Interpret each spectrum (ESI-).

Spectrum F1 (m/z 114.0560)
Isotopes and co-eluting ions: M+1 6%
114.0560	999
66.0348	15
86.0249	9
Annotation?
[M-H]- of C5H9NO2: Proline, O=C(O)C1CCCN1, or an isomer much like it. Confidence 0.95. Elutes at 17.7 min. CE 40.
Peak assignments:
  m/z 114.0560 C5H8NO2- precursor
  m/z 86.0249 C3H4NO2- (C2H4 lost)
  m/z 66.0348 C4H4N- (CH4O2 lost)
Ranked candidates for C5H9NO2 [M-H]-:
  48% Proline, O=C(O)C1CCCN1
  52% not listed

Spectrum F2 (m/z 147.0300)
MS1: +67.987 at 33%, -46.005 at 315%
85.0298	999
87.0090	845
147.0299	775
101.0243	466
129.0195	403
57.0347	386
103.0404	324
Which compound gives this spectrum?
C5H8O5, seen as [M-H]-. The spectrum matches Citramalic acid, CC(O)(CC(=O)O)C(=O)O (MSI level 2). Ambiguous: 3-Hydroxyglutaric acid (O=C(O)CC(O)CC(=O)O) fits too. Elutes at 14.0 min. CE 40.
Peak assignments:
  m/z 147.0299 C5H7O5- precursor
  m/z 129.0195 C5H5O4- (H2O lost)
  m/z 103.0404 C4H7O3- (CO2 lost)
  m/z 101.0243 C4H5O3- (CH2O2 lost)
  m/z 87.0090 C3H3O3- (C2H4O2 lost)
  m/z 85.0298 C4H5O2- (CH2O3 lost)
  m/z 57.0347 C3H5O- (C2H2O4 lost)

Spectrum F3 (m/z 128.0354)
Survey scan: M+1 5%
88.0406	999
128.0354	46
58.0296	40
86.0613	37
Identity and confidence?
Ion formula probably C5H6NO3-. Confidence 0.51. Elutes at 9.6 min. CE 40.

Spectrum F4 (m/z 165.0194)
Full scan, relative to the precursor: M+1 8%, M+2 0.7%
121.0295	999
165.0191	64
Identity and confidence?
Likely formula C8H6O4 ([M-H]-, ion C8H5O4-). Confidence 0.97. Elutes at 15.3 min. CE 40.
Peak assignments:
  m/z 165.0191 C8H5O4- precursor
  m/z 121.0295 C7H5O2- (CO2 lost)
Ranked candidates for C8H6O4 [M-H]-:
  30% Terephthalic acid, O=C(O)c1ccc(C(=O)O)cc1
  70% not listed

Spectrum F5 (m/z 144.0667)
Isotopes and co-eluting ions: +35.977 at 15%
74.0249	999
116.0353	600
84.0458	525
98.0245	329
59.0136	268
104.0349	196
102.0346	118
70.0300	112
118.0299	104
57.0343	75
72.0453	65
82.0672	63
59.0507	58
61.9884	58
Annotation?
The ion is C6H10NO3-. Confidence 1.00. Elutes at 8.3 min. CE 40.
Peak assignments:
  m/z 116.0353 C4H6NO3- (C2H4 lost)
  m/z 104.0349 C3H6NO3- (C3H4 lost)
  m/z 98.0245 C4H4NO2- (C2H6O lost)
  m/z 84.0458 C4H6NO- (C2H4O2 lost)
  m/z 74.0249 C2H4NO2- (C4H6O lost)
  m/z 72.0453 C3H6NO- (C3H4O2 lost)
  m/z 70.0300 C3H4NO- (C3H6O2 lost)
  m/z 59.0507 C3H7O- (C3H3NO2 lost)
  m/z 59.0136 C2H3O2- (C4H7NO lost)
  m/z 57.0343 C3H5O- (C3H5NO2 lost)

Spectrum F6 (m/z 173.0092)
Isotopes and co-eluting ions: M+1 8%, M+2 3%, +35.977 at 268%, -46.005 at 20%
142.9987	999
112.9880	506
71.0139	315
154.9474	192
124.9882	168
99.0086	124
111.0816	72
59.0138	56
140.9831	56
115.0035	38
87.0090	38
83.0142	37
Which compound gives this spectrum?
Neutral formula C6H6O6 ([M-H]-); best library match Dehydroascorbic acid, SMILES O=C1OC(C(O)CO)C(=O)C1=O. Elutes at 8.9 min. CE 40.
Peak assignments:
  m/z 142.9987 C5H3O5- (CH2O lost)
  m/z 115.0035 C4H3O4- (C2H2O2 lost)
  m/z 112.9880 C4HO4- (*C1OC(=O)C(=O)C1=O)
  m/z 99.0086 C4H3O3- (C2H2O3 lost)
  m/z 87.0090 C3H3O3- (C3H2O3 lost)
  m/z 83.0142 C4H3O2- (C2H2O4 lost)
  m/z 71.0139 C3H3O2- (C3H2O4 lost)
  m/z 59.0138 C2H3O2- acetate or sugar cross-ring ion

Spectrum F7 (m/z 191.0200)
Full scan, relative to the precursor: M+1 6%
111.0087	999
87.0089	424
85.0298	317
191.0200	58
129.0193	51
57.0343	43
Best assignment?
Neutral formula C6H8O7 ([M-H]-); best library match Citric acid, SMILES O=C(O)CC(O)(CC(=O)O)C(=O)O. Elutes at 14.2 min. CE 40.
Peak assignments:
  m/z 191.0200 C6H7O7- precursor
  m/z 129.0193 C5H5O4- (CH2O3 lost)
  m/z 111.0087 C5H3O3- (CH4O4 lost)
  m/z 87.0089 C3H3O3- (C3H4O4 lost)
  m/z 85.0298 C4H5O2- (C2H2O5 lost)
  m/z 57.0343 C3H5O- (C3H2O6 lost)

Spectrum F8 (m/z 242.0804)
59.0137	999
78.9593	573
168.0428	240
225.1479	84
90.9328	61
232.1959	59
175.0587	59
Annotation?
The ion is C7H17NO6P-. Confidence 0.95. Elutes at 15.6 min. CE 40.
Peak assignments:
  m/z 168.0428 C4H11NO4P- (C3H6O2 lost)
  m/z 78.9593 O3P- (C7H17NO3 lost)
  m/z 59.0137 C2H3O2- (C5H14NO4P lost)

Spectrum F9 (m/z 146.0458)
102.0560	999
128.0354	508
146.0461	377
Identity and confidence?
The ion is C5H8NO4-. Confidence 1.00. Elutes at 10.7 min. CE 40.
Peak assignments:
  m/z 146.0461 C5H8NO4- precursor
  m/z 128.0354 C5H6NO3- (H2O lost)
  m/z 102.0560 C4H8NO2- (CO2 lost)

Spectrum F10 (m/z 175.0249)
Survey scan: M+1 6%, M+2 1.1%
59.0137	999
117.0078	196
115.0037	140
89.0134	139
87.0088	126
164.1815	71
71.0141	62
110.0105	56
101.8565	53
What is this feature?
The ion is C6H7O6-. Confidence 1.00. Elutes at 8.9 min. CE 40.
Peak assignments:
  m/z 115.0037 C4H3O4- (C2H4O2 lost)
  m/z 87.0088 C3H3O3- (C3H4O3 lost)
  m/z 71.0141 C3H3O2- (C3H4O4 lost)
  m/z 59.0137 C2H3O2- (C4H4O4 lost)

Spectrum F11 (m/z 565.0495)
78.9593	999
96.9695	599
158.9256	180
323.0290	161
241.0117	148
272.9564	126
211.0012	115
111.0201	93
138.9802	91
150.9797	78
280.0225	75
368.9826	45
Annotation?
Uridine diphosphate glucose, C15H24N2O17P2, [M-H]-, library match (level 2). SMILES c1cn(C2OC(COP(=O)(O)OP(=O)(O)OC3OC(CO)C(O)C(O)C3O)C(O)C2O)c(=O)[nH]c1=O Regioisomers cannot be ruled out by MS2. Elutes at 12.2 min. CE 40.
Peak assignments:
  m/z 323.0290 C9H12N2O9P-
  m/z 272.9564 C5H7O9P2-
  m/z 241.0117 C6H10O8P-
  m/z 211.0012 C5H8O7P-
  m/z 150.9797 C3H4O5P-
  m/z 138.9802 C2H4O5P-
  m/z 111.0201 C4H3N2O2-
  m/z 96.9695 H2O4P-
  m/z 78.9593 O3P-

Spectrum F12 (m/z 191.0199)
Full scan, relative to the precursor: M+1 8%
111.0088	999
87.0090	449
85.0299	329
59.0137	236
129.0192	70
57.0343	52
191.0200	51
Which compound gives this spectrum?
Level 2: Citric acid | C6H8O7 | [M-H]- | O=C(O)CC(O)(CC(=O)O)C(=O)O. Elutes at 12.0 min. CE 40.
Peak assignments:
  m/z 191.0200 C6H7O7- precursor
  m/z 129.0192 C5H5O4- (CH2O3 lost)
  m/z 111.0088 C5H3O3- (CH4O4 lost)
  m/z 87.0090 C3H3O3- (C3H4O4 lost)
  m/z 85.0299 C4H5O2- (C2H2O5 lost)
  m/z 59.0137 C2H3O2- acetate or sugar cross-ring ion
  m/z 57.0343 C3H5O- (C3H2O6 lost)

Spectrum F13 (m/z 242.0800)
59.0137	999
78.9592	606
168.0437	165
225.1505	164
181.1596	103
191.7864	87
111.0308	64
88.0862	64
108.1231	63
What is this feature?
The ion is C7H17NO6P-. Confidence 0.95. Elutes at 16.0 min. CE 40.
Peak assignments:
  m/z 168.0437 C4H11NO4P- (C3H6O2 lost)
  m/z 78.9592 O3P- (C7H17NO3 lost)
  m/z 59.0137 C2H3O2- (C5H14NO4P lost)

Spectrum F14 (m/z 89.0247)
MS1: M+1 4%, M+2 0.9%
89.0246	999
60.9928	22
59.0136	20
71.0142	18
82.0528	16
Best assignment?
Likely formula C3H6O3 ([M-H]-, ion C3H5O3-). Confidence 0.92. Elutes at 12.8 min. CE 40.
Peak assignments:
  m/z 89.0246 C3H5O3- precursor
  m/z 71.0142 C3H3O2- (H2O lost)
  m/z 60.9928 CHO3- (C2H4 lost)
  m/z 59.0136 C2H3O2- (CH2O lost)
Ranked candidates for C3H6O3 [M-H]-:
  41% Glyceraldehyde, O=CC(O)CO
  3% 3-hydroxypropionic acid, O=C(O)CCO
  56% not listed

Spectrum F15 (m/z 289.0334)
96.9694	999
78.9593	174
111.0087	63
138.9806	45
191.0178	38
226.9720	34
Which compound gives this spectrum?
Likely formula C7H15O10P ([M-H]-, ion C7H14O10P-). Confidence 0.93. Elutes at 12.8 min. CE 40.
Peak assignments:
  m/z 138.9806 C2H4O5P- (C5H10O5 lost)
  m/z 111.0087 C5H3O3- (C2H11O7P lost)
  m/z 96.9694 H2O4P- (C7H12O6 lost)
  m/z 78.9593 O3P-
Ranked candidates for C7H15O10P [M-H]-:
  21% O=C(C(O)C(O)CO)C(O)C(O)COP(=O)(O)O
  5% O=P(O)(O)OCC1(O)OC(CO)C(O)C(O)C1O
  5% glycero-manno-heptose 7-phosphate, O=P(O)(O)OCC(O)C1OC(O)C(O)C(O)C1O
  3% glycero-manno-heptose 1-phosphate, O=P(O)(O)OC1OC(C(O)CO)C(O)C(O)C1O
  66% not listed

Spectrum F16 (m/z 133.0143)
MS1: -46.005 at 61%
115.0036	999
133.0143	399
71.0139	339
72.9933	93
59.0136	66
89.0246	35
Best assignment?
The ion is C4H5O5-. Confidence 1.00. Elutes at 11.4 min. CE 40.
Peak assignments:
  m/z 133.0143 C4H5O5- precursor
  m/z 115.0036 C4H3O4- (H2O lost)
  m/z 72.9933 C2HO3- (C2H4O2 lost)
  m/z 71.0139 C3H3O2- (CH2O3 lost)
  m/z 59.0136 C2H3O2- (C2H2O3 lost)

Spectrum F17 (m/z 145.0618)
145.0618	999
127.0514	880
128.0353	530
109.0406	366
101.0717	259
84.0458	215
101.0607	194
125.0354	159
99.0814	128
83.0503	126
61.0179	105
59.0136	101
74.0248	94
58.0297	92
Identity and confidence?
[M-H]- of Glutamine (C5H10N2O3); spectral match. NC(=O)CCC(N)C(=O)O Alternative with the same formula: Ala-gly (CC(N)C(=O)NCC(=O)O). Elutes at 10.2 min. CE 40.
Peak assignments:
  m/z 145.0618 C5H9N2O3- precursor
  m/z 128.0353 C5H6NO3- (NH3 lost)
  m/z 127.0514 C5H7N2O2- (H2O lost)
  m/z 109.0406 C5H5N2O- (2 H2O lost)
  m/z 101.0717 C4H9N2O- (CO2 lost)
  m/z 84.0458 C4H6NO- (CH3NO2 lost)
  m/z 74.0248 C2H4NO2- (C3H5NO lost)
  m/z 58.0297 C2H4NO- (C3H5NO2 lost)

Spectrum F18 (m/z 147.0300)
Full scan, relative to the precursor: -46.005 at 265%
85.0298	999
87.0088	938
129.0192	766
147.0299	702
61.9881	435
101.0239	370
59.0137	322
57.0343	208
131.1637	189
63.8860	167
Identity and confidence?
The ion is C5H7O5-. Confidence 1.00. Elutes at 12.0 min. CE 40.
Peak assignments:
  m/z 147.0299 C5H7O5- precursor
  m/z 129.0192 C5H5O4- (H2O lost)
  m/z 101.0239 C4H5O3- (CH2O2 lost)
  m/z 87.0088 C3H3O3- (C2H4O2 lost)
  m/z 85.0298 C4H5O2- (CH2O3 lost)
  m/z 59.0137 C2H3O2- (C3H4O3 lost)
  m/z 57.0343 C3H5O- (C2H2O4 lost)

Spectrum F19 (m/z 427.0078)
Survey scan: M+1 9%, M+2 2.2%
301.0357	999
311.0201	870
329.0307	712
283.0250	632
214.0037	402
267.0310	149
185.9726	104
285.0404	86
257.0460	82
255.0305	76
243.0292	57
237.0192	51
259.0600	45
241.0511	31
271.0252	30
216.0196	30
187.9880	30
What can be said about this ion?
Not annotated. Elutes at 12.3 min. CE 40.

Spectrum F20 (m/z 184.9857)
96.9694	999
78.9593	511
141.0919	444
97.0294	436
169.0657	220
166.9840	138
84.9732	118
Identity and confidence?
Likely formula C3H7O7P ([M-H]-, ion C3H6O7P-). Confidence 0.99. Elutes at 13.3 min. CE 40.
Peak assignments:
  m/z 96.9694 H2O4P- (C3H4O3 lost)
  m/z 78.9593 O3P- (C3H6O4 lost)
Ranked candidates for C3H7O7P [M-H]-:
  30% 3-phosphoglyceric acid, O=C(O)C(O)COP(=O)(O)O
  30% 2-phosphoglyceric acid, O=C(O)C(CO)OP(=O)(O)O
  6% phosphono 2,3-dihydroxypropanoate, O=C(OP(=O)(O)O)C(O)CO
  34% not listed

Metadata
Species: Homo sapiens
Acquired on: Thermo Q Exactive Plus Orbitrap
This injection: material: peripheral blood myeloid cells; clinical group: glioblastoma; chromatography: HILIC; Water''s Xbridge amide (100 x 3mm, 3.5 um); treatment: PBMC
Data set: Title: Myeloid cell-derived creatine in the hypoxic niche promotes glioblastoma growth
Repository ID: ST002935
